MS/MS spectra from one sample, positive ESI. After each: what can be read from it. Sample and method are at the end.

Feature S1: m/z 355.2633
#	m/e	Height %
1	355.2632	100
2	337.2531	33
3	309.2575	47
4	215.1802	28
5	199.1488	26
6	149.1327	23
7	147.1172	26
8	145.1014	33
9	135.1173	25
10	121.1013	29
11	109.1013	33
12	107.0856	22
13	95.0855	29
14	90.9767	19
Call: Composition C24H35O2+; not identified further. Likely class: Steroids and steroid derivatives. Eluted at 4.5 min.
Peak formulas, by exact mass: 95.0855 C7H11+; 107.0856 C8H11+; 109.1013 C8H13+; 121.1013 C9H13+; 135.1173 C10H15+; 145.1014 C11H13+; 147.1172 C11H15+; 149.1327 C11H17+; 199.1488 C15H19+ (C9H16O2 lost); 215.1802 C16H23+ (C8H12O2 lost); 309.2575 C23H33+ (CH2O2 lost); 337.2531 C24H33O+ (H2O lost); 355.2632 precursor

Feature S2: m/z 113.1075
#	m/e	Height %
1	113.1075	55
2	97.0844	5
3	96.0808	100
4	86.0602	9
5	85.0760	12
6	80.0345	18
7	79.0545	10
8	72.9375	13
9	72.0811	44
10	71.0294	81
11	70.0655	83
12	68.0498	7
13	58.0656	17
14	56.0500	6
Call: Composition C6H13N2+; not identified further. Eluted at 4.3 min.
Peak formulas, by exact mass: 56.0500 C3H6N+ (C3H7N lost); 58.0656 C3H8N+ (C3H5N lost); 68.0498 C4H6N+ (C2H7N lost); 70.0655 C4H8N+ (C2H5N lost); 72.0811 C4H10N+ (C2H3N lost); 85.0760 C4H9N2+ (C2H4 lost); 96.0808 C6H10N+ (NH3 lost); 113.1075 precursor

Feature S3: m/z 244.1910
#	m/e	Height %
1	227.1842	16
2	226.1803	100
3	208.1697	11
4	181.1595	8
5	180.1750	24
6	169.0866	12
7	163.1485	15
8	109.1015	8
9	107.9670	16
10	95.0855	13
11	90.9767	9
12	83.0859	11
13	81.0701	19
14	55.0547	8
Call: Likely formula C13H25NO3 ([M+H]+, ion C13H26NO3+). Likely class: Fatty Acyls. Eluted at 4.3 min.
Peak formulas, by exact mass: 55.0547 C4H7+ (C9H19NO3 lost); 81.0701 C6H9+ (C7H17NO3 lost); 83.0859 C6H11+ (C7H15NO3 lost); 95.0855 C7H11+ (C6H15NO3 lost); 109.1015 C8H13+ (C5H13NO3 lost); 163.1485 C12H19+ (CH7NO3 lost); 180.1750 C12H22N+ (CH2O2 + H2O lost); 181.1595 C12H21O+ (CH5NO2 lost); 208.1697 C13H22NO+ (2 H2O lost); 226.1803 C13H24NO2+ (H2O lost)
Ranked candidates for C13H25NO3 [M+H]+: 13-amino-13-oxotridecanoic acid, NC(=O)CCCCCCCCCCCC(=O)O (in silico) (13%); N-Undecanoylglycine, CCCCCCCCCCC(=O)NCC(=O)O (5%); none of these (82%)

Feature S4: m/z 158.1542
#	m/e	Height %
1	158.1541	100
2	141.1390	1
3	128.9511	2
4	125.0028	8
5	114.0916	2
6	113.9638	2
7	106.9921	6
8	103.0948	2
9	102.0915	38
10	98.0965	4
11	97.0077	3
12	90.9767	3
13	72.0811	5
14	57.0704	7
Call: Composition C9H20NO+; not identified further. Eluted at 4.1 min.
Peak formulas, by exact mass: 57.0704 C4H9+ (C5H11NO lost); 72.0811 C4H10N+ (C5H10O lost); 98.0965 C6H12N+ (C3H8O lost); 102.0915 C5H12NO+ (C4H8 lost); 114.0916 C6H12NO+ (C3H8 lost); 158.1541 precursor

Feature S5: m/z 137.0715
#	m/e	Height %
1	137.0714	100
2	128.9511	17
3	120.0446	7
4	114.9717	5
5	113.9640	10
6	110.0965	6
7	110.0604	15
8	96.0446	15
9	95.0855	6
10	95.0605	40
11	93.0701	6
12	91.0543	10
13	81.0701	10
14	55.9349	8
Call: Composition C7H9N2O+; not identified further. Eluted at 2.3 min.
Peak formulas, by exact mass: 81.0701 C6H9+ (CN2O lost); 95.0605 C5H7N2+ (C2H2O lost); 96.0446 C5H6NO+ (C2H3N lost); 110.0604 C6H8NO+ (HCN lost); 120.0446 C7H6NO+ (NH3 lost); 137.0714 precursor

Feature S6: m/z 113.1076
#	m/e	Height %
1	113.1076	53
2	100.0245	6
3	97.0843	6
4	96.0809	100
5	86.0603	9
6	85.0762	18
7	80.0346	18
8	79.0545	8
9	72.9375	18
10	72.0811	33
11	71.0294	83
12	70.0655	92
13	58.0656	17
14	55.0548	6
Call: Composition C6H13N2+; not identified further. Eluted at 3.9 min.
Peak formulas, by exact mass: 55.0548 C4H7+ (C2H6N2 lost); 58.0656 C3H8N+ (C3H5N lost); 70.0655 C4H8N+ (C2H5N lost); 72.0811 C4H10N+ (C2H3N lost); 85.0762 C4H9N2+ (C2H4 lost); 96.0809 C6H10N+ (NH3 lost); 113.1076 precursor

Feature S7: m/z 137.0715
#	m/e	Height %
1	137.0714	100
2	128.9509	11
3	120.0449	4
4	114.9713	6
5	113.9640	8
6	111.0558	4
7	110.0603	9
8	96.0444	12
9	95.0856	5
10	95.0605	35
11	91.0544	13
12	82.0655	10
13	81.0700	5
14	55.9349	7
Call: Composition C7H9N2O+; not identified further. Eluted at 1.4 min.
Peak formulas, by exact mass: 81.0700 C6H9+ (CN2O lost); 82.0655 C5H8N+ (C2HNO lost); 95.0605 C5H7N2+ (C2H2O lost); 96.0444 C5H6NO+ (C2H3N lost); 110.0603 C6H8NO+ (HCN lost); 111.0558 C5H7N2O+ (C2H2 lost); 120.0449 C7H6NO+ (NH3 lost); 137.0714 precursor

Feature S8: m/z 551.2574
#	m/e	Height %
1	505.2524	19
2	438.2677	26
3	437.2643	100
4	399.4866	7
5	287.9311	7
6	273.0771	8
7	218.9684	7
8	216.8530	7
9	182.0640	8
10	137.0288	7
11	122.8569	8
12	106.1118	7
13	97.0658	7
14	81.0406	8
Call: Unassigned. Eluted at 4.6 min.

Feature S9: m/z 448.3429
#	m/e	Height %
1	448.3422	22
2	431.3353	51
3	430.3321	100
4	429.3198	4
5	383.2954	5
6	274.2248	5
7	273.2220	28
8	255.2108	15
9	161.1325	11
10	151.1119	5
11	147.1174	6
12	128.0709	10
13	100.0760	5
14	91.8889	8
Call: Composition C27H46NO4+; not identified further. Likely class: Steroids and steroid derivatives. Eluted at 3.6 min.
Peak formulas, by exact mass: 100.0760 C5H10NO+; 128.0709 C6H10NO2+; 147.1174 C11H15+; 151.1119 C10H15O+; 161.1325 C12H17+; 255.2108 C19H27+ (C8H19NO4 lost); 273.2220 C19H29O+ (C8H17NO3 lost); 383.2954 C26H39O2+ (CH7NO2 lost); 430.3321 C27H44NO3+ (H2O lost); 448.3422 precursor

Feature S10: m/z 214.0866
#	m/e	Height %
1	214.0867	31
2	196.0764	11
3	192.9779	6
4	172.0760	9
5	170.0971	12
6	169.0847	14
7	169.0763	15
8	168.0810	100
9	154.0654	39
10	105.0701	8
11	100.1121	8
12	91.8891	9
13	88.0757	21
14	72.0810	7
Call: Composition C13H12NO2+; not identified further. Eluted at 2.1 min.
Peak formulas, by exact mass: 105.0701 C8H9+ (C5H3NO2 lost); 154.0654 C11H8N+ (C2H4O2 lost); 168.0810 C12H10N+ (CH2O2 lost); 170.0971 C12H12N+ (CO2 lost); 172.0760 C11H10NO+ (C2H2O lost); 196.0764 C13H10NO+ (H2O lost); 214.0867 precursor

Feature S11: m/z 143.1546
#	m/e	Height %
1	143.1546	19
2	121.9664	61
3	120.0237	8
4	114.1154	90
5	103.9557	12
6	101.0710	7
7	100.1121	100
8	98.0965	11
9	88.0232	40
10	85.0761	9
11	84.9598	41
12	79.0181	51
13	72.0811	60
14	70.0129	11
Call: Composition C8H19N2+; not identified further. Eluted at 4.8 min.
Peak formulas, by exact mass: 72.0811 C4H10N+ (C4H9N lost); 85.0761 C4H9N2+ (C4H10 lost); 98.0965 C6H12N+ (C2H7N lost); 100.1121 C6H14N+ (C2H5N lost); 143.1546 precursor

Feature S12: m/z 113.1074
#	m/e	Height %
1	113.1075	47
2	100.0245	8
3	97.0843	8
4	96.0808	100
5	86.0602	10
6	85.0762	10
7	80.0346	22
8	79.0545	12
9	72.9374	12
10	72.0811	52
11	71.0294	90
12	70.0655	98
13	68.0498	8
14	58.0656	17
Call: Composition C6H13N2+; not identified further. Eluted at 4.8 min.
Peak formulas, by exact mass: 58.0656 C3H8N+ (C3H5N lost); 68.0498 C4H6N+ (C2H7N lost); 70.0655 C4H8N+ (C2H5N lost); 72.0811 C4H10N+ (C2H3N lost); 85.0762 C4H9N2+ (C2H4 lost); 96.0808 C6H10N+ (NH3 lost); 113.1075 precursor

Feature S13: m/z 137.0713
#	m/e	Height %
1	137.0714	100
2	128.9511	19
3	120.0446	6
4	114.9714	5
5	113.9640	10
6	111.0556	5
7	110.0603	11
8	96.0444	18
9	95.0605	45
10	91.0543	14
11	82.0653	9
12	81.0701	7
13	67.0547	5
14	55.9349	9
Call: Composition C7H9N2O+; not identified further. Eluted at 1.9 min.
Peak formulas, by exact mass: 67.0547 C5H7+ (C2H2N2O lost); 81.0701 C6H9+ (CN2O lost); 82.0653 C5H8N+ (C2HNO lost); 95.0605 C5H7N2+ (C2H2O lost); 96.0444 C5H6NO+ (C2H3N lost); 110.0603 C6H8NO+ (HCN lost); 111.0556 C5H7N2O+ (C2H2 lost); 120.0446 C7H6NO+ (NH3 lost); 137.0714 precursor

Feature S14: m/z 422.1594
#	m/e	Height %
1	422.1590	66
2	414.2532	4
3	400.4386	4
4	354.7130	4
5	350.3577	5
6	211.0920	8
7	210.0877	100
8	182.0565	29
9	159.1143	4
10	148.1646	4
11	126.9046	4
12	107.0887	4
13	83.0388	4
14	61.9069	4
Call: Unassigned. Eluted at 1.4 min.

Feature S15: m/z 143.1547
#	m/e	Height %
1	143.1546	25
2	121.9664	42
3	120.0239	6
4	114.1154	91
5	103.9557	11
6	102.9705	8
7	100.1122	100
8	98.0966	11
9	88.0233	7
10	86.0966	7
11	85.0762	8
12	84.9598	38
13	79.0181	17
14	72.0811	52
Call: Composition C8H19N2+; not identified further. Eluted at 4.6 min.
Peak formulas, by exact mass: 72.0811 C4H10N+ (C4H9N lost); 85.0762 C4H9N2+ (C4H10 lost); 86.0966 C5H12N+ (C3H7N lost); 98.0966 C6H12N+ (C2H7N lost); 100.1122 C6H14N+ (C2H5N lost); 143.1546 precursor

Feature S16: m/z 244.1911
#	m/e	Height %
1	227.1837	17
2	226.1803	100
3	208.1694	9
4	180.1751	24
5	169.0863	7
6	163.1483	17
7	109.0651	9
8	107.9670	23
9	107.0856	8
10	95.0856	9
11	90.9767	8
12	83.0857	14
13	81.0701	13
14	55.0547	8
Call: Likely formula C13H25NO3 ([M+H]+, ion C13H26NO3+). Likely class: Fatty Acyls. Eluted at 5.1 min.
Peak formulas, by exact mass: 55.0547 C4H7+ (C9H19NO3 lost); 81.0701 C6H9+ (C7H17NO3 lost); 83.0857 C6H11+ (C7H15NO3 lost); 95.0856 C7H11+ (C6H15NO3 lost); 107.0856 C8H11+ (C5H15NO3 lost); 109.0651 C7H9O+ (C6H17NO2 lost); 163.1483 C12H19+ (CH7NO3 lost); 180.1751 C12H22N+ (CH2O2 + H2O lost); 208.1694 C13H22NO+ (2 H2O lost); 226.1803 C13H24NO2+ (H2O lost)
Ranked candidates for C13H25NO3 [M+H]+: 13-amino-13-oxotridecanoic acid, NC(=O)CCCCCCCCCCCC(=O)O (in silico) (13%); N-Undecanoylglycine, CCCCCCCCCCC(=O)NCC(=O)O (5%); none of these (82%)

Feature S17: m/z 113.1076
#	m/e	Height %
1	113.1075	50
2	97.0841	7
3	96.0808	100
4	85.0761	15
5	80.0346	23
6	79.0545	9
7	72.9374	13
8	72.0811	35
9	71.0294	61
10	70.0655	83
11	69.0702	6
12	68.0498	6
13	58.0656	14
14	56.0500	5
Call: Composition C6H13N2+; not identified further. Eluted at 4.1 min.
Peak formulas, by exact mass: 56.0500 C3H6N+ (C3H7N lost); 58.0656 C3H8N+ (C3H5N lost); 68.0498 C4H6N+ (C2H7N lost); 69.0702 C5H9+ (CH4N2 lost); 70.0655 C4H8N+ (C2H5N lost); 72.0811 C4H10N+ (C2H3N lost); 85.0761 C4H9N2+ (C2H4 lost); 96.0808 C6H10N+ (NH3 lost); 113.1075 precursor

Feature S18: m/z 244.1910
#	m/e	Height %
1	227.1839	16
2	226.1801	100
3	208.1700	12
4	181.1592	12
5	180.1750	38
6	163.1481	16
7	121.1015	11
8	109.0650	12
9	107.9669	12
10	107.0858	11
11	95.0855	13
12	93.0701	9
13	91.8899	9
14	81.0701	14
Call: Likely formula C13H25NO3 ([M+H]+, ion C13H26NO3+). Likely class: Fatty Acyls. Eluted at 4.6 min.
Peak formulas, by exact mass: 81.0701 C6H9+ (C7H17NO3 lost); 93.0701 C7H9+ (C6H17NO3 lost); 95.0855 C7H11+ (C6H15NO3 lost); 107.0858 C8H11+ (C5H15NO3 lost); 109.0650 C7H9O+ (C6H17NO2 lost); 121.1015 C9H13+ (C4H13NO3 lost); 163.1481 C12H19+ (CH7NO3 lost); 180.1750 C12H22N+ (CH2O2 + H2O lost); 181.1592 C12H21O+ (CH5NO2 lost); 208.1700 C13H22NO+ (2 H2O lost); 226.1801 C13H24NO2+ (H2O lost)
Ranked candidates for C13H25NO3 [M+H]+: 13-amino-13-oxotridecanoic acid, NC(=O)CCCCCCCCCCCC(=O)O (in silico) (21%); none of these (79%)

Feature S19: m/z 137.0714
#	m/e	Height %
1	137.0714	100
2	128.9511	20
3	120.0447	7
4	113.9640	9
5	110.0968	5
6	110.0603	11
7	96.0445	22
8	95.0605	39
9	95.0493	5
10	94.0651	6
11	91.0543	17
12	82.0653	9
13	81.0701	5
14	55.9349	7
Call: Composition C7H9N2O+; not identified further. Eluted at 0.7 min.
Peak formulas, by exact mass: 81.0701 C6H9+ (CN2O lost); 82.0653 C5H8N+ (C2HNO lost); 94.0651 C6H8N+ (HNCO lost); 95.0493 C6H7O+ (CH2N2 lost); 95.0605 C5H7N2+ (C2H2O lost); 96.0445 C5H6NO+ (C2H3N lost); 110.0603 C6H8NO+ (HCN lost); 120.0447 C7H6NO+ (NH3 lost); 137.0714 precursor

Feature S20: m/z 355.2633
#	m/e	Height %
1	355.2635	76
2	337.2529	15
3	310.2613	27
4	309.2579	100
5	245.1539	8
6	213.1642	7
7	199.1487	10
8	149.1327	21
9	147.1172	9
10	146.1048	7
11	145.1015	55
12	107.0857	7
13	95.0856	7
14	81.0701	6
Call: Composition C24H35O2+; not identified further. Likely class: Steroids and steroid derivatives. Eluted at 4.7 min.
Peak formulas, by exact mass: 81.0701 C6H9+; 95.0856 C7H11+; 107.0857 C8H11+; 145.1015 C11H13+; 147.1172 C11H15+; 149.1327 C11H17+; 199.1487 C15H19+ (C9H16O2 lost); 213.1642 C16H21+ (C8H14O2 lost); 245.1539 C16H21O2+ (C8H14 lost); 309.2579 C23H33+ (CH2O2 lost); 337.2529 C24H33O+ (H2O lost); 355.2635 precursor

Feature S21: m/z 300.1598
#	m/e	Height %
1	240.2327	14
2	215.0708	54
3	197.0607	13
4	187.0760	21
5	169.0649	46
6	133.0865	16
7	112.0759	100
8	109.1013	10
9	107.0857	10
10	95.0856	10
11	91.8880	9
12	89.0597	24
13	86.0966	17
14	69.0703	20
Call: Likely formula C18H21NO3 ([M+H]+, ion C18H22NO3+). Eluted at 4.2 min.
Peak formulas, by exact mass: 69.0703 C5H9+; 86.0966 C5H12N+; 95.0856 C7H11+; 107.0857 C8H11+ (C10H11NO3 lost); 109.1013 C8H13+ (C10H9NO3 lost); 112.0759 C6H10NO+ (C12H12O2 lost); 169.0649 C12H9O+ (C6H13NO2 lost); 187.0760 C12H11O2+ (C6H11NO lost); 197.0607 C13H9O2+ (C5H13NO lost); 215.0708 C13H11O3+ (C5H11N lost)
Ranked candidates for C18H21NO3 [M+H]+: O=C(C=CC=CC=Cc1ccc(O)c(O)c1)N1CCCCC1 (45%); O=C(CC=CC=Cc1ccc2c(c1)OCO2)N1CCCCC1 (9%); none of these (46%)

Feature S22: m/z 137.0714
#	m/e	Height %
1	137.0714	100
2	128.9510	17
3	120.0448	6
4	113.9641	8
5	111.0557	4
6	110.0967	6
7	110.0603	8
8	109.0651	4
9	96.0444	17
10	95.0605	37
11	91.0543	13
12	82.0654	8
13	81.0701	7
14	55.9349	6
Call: Composition C7H9N2O+; not identified further. Eluted at 1.6 min.
Peak formulas, by exact mass: 81.0701 C6H9+ (CN2O lost); 82.0654 C5H8N+ (C2HNO lost); 95.0605 C5H7N2+ (C2H2O lost); 96.0444 C5H6NO+ (C2H3N lost); 110.0603 C6H8NO+ (HCN lost); 111.0557 C5H7N2O+ (C2H2 lost); 120.0448 C7H6NO+ (NH3 lost); 137.0714 precursor

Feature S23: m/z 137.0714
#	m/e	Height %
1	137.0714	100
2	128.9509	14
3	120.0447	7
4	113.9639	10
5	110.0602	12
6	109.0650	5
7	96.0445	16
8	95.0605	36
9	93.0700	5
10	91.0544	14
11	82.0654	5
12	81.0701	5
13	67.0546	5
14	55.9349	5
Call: Composition C7H9N2O+; not identified further. Eluted at 1.8 min.
Peak formulas, by exact mass: 67.0546 C5H7+ (C2H2N2O lost); 81.0701 C6H9+ (CN2O lost); 82.0654 C5H8N+ (C2HNO lost); 95.0605 C5H7N2+ (C2H2O lost); 96.0445 C5H6NO+ (C2H3N lost); 110.0602 C6H8NO+ (HCN lost); 120.0447 C7H6NO+ (NH3 lost); 137.0714 precursor

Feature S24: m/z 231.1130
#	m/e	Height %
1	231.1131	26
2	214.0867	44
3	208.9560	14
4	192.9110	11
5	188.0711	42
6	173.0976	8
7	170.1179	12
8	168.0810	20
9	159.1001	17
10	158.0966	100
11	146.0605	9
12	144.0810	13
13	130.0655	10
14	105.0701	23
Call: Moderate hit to Tetrahydroharman-3-carboxylic acid, CC1NC(C(=O)O)Cc2c1[nH]c1ccccc21; C13H14N2O2 as [M+H]+. The formula is firmer than the structure. (Alkaloids and derivatives > Harmala alkaloids). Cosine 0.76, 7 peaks. Eluted at 2.2 min.
Peak formulas, by exact mass: 130.0655 C9H8N+ (C4H7NO2 lost); 144.0810 C10H10N+ (C3H5NO2 lost); 146.0605 C9H8NO+ (C4H7NO lost); 158.0966 C11H12N+ (C2H3NO2 lost); 168.0810 C12H10N+ (CH5NO2 lost); 188.0711 C11H10NO2+ (C2H5N lost); 214.0867 C13H12NO2+ (NH3 lost); 231.1131 precursor

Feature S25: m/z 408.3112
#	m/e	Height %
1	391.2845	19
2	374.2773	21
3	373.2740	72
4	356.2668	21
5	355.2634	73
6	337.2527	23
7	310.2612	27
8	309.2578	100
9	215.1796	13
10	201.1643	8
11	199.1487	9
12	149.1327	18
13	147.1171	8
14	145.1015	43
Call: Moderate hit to 12-Ketolithocholic acid, CC(CCC(=O)O)C1CCC2C3CCC4CC(O)CCC4(C)C3CC(=O)C12C; C24H38O4 as [M+NH4]+. The formula is firmer than the structure. Eluted at 4.6 min.
Peak formulas, by exact mass: 145.1015 C11H13+; 147.1171 C11H15+; 149.1327 C11H17+; 199.1487 C15H19+; 201.1643 C15H21+; 215.1796 C16H23+ (C8H19NO4 lost); 309.2578 C23H33+ (CH9NO4 lost); 337.2527 C24H33O+ (H9NO3 lost); 355.2634 C24H35O2+ (2 H2O + NH3 lost); 373.2740 C24H37O3+ (H2O + NH3 lost); 391.2845 C24H39O4+ (NH3 lost)

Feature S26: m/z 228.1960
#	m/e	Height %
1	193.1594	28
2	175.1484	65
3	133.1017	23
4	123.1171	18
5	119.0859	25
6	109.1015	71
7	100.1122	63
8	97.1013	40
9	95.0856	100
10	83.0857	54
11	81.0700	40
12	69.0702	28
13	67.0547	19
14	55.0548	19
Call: Composition C13H26NO2+; not identified further. Eluted at 4.9 min.
Peak formulas, by exact mass: 55.0548 C4H7+ (C9H19NO2 lost); 67.0547 C5H7+ (C8H19NO2 lost); 69.0702 C5H9+ (C8H17NO2 lost); 81.0700 C6H9+ (C7H17NO2 lost); 83.0857 C6H11+ (C7H15NO2 lost); 95.0856 C7H11+ (C6H15NO2 lost); 97.1013 C7H13+ (C6H13NO2 lost); 100.1122 C6H14N+ (C7H12O2 lost); 109.1015 C8H13+ (C5H13NO2 lost); 119.0859 C9H11+ (C4H15NO2 lost); 123.1171 C9H15+ (C4H11NO2 lost); 133.1017 C10H13+ (C3H13NO2 lost); 175.1484 C13H19+ (2 H2O + NH3 lost); 193.1594 C13H21O+ (H2O + NH3 lost)

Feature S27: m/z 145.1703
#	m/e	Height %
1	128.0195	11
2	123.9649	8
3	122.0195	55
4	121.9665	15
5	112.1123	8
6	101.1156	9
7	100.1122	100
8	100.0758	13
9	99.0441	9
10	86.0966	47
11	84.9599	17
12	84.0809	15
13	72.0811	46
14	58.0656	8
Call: Likely formula C8H20N2 ([M+H]+, ion C8H21N2+). Likely class: Organonitrogen compounds. Eluted at 0.7 min.
Peak formulas, by exact mass: 58.0656 C3H8N+ (C5H13N lost); 72.0811 C4H10N+ (C4H11N lost); 86.0966 C5H12N+ (C3H9N lost); 100.1122 C6H14N+ (C2H7N lost)

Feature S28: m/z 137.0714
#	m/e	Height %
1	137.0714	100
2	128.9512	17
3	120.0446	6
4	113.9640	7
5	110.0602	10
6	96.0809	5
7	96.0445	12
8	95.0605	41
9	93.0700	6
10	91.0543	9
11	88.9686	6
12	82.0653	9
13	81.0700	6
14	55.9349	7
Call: Composition C7H9N2O+; not identified further. Eluted at 1.1 min.
Peak formulas, by exact mass: 81.0700 C6H9+ (CN2O lost); 82.0653 C5H8N+ (C2HNO lost); 95.0605 C5H7N2+ (C2H2O lost); 96.0445 C5H6NO+ (C2H3N lost); 110.0602 C6H8NO+ (HCN lost); 120.0446 C7H6NO+ (NH3 lost); 137.0714 precursor

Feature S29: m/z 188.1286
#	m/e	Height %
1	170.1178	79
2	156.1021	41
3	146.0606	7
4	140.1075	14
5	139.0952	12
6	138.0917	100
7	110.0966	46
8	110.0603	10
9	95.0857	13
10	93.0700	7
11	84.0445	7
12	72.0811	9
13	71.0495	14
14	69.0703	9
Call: Likely formula C9H17NO3 ([M+H]+, ion C9H18NO3+). Eluted at 2.3 min.
Peak formulas, by exact mass: 69.0703 C5H9+ (C4H9NO3 lost); 71.0495 C4H7O+ (C5H11NO2 lost); 72.0811 C4H10N+ (C5H8O3 lost); 84.0445 C4H6NO+ (C5H12O2 lost); 93.0700 C7H9+ (C2H9NO3 lost); 95.0857 C7H11+ (C2H7NO3 lost); 110.0603 C6H8NO+ (C3H10O2 lost); 110.0966 C7H12N+ (C2H6O3 lost); 138.0917 C8H12NO+ (CH6O2 lost); 140.1075 C8H14NO+ (CH4O2 lost); 156.1021 C8H14NO2+ (CH4O lost); 170.1178 C9H16NO2+ (H2O lost)

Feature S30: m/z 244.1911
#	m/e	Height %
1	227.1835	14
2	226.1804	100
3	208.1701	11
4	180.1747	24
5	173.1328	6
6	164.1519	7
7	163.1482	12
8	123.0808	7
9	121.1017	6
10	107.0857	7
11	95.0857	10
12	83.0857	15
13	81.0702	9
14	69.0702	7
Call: Likely formula C13H25NO3 ([M+H]+, ion C13H26NO3+). Likely class: Fatty Acyls. Eluted at 4.0 min.
Peak formulas, by exact mass: 69.0702 C5H9+ (C8H17NO3 lost); 81.0702 C6H9+ (C7H17NO3 lost); 83.0857 C6H11+ (C7H15NO3 lost); 95.0857 C7H11+ (C6H15NO3 lost); 107.0857 C8H11+ (C5H15NO3 lost); 121.1017 C9H13+ (C4H13NO3 lost); 123.0808 C8H11O+ (C5H15NO2 lost); 163.1482 C12H19+ (CH7NO3 lost); 173.1328 C13H17+ (H9NO3 lost); 180.1747 C12H22N+ (CH2O2 + H2O lost); 208.1701 C13H22NO+ (2 H2O lost); 226.1804 C13H24NO2+ (H2O lost)
Ranked candidates for C13H25NO3 [M+H]+: 13-amino-13-oxotridecanoic acid, NC(=O)CCCCCCCCCCCC(=O)O (in silico) (21%); none of these (79%)

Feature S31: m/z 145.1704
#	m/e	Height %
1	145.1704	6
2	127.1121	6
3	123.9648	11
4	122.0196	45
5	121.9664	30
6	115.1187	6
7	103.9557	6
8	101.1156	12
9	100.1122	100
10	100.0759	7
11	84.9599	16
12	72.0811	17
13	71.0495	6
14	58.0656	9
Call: Likely formula C8H20N2 ([M+H]+, ion C8H21N2+). Likely class: Organonitrogen compounds. Eluted at 2.5 min.
Peak formulas, by exact mass: 58.0656 C3H8N+ (C5H13N lost); 72.0811 C4H10N+ (C4H11N lost); 100.1122 C6H14N+ (C2H7N lost); 145.1704 precursor

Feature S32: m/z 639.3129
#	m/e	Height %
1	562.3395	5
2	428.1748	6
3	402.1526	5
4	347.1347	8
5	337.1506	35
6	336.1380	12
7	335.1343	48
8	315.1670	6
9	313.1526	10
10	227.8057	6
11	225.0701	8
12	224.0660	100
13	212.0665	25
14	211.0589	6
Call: Unknown. Eluted at 4.5 min.

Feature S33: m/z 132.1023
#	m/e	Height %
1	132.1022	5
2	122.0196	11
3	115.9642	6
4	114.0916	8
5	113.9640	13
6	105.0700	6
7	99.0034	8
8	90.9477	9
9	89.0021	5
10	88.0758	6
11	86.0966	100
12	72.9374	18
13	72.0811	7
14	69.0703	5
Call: Composition C6H14NO2+; not identified further. Likely class: Carboxylic acids and derivatives. May be an in-source fragment. Eluted at 2.5 min.
Peak formulas, by exact mass: 69.0703 C5H9+ (CH5NO2 lost); 72.0811 C4H10N+ (C2H4O2 lost); 86.0966 C5H12N+ (CH2O2 lost); 88.0758 C4H10NO+ (C2H4O lost); 114.0916 C6H12NO+ (H2O lost); 132.1022 precursor

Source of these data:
Organism or sample type: Homo sapiens
Acquired on: Q Exactive
Preparation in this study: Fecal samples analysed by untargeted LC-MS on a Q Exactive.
Material: feces
Clinical group: inflammatory bowel disease
Title: IBD Stool Samples Metabolomics
Keywords: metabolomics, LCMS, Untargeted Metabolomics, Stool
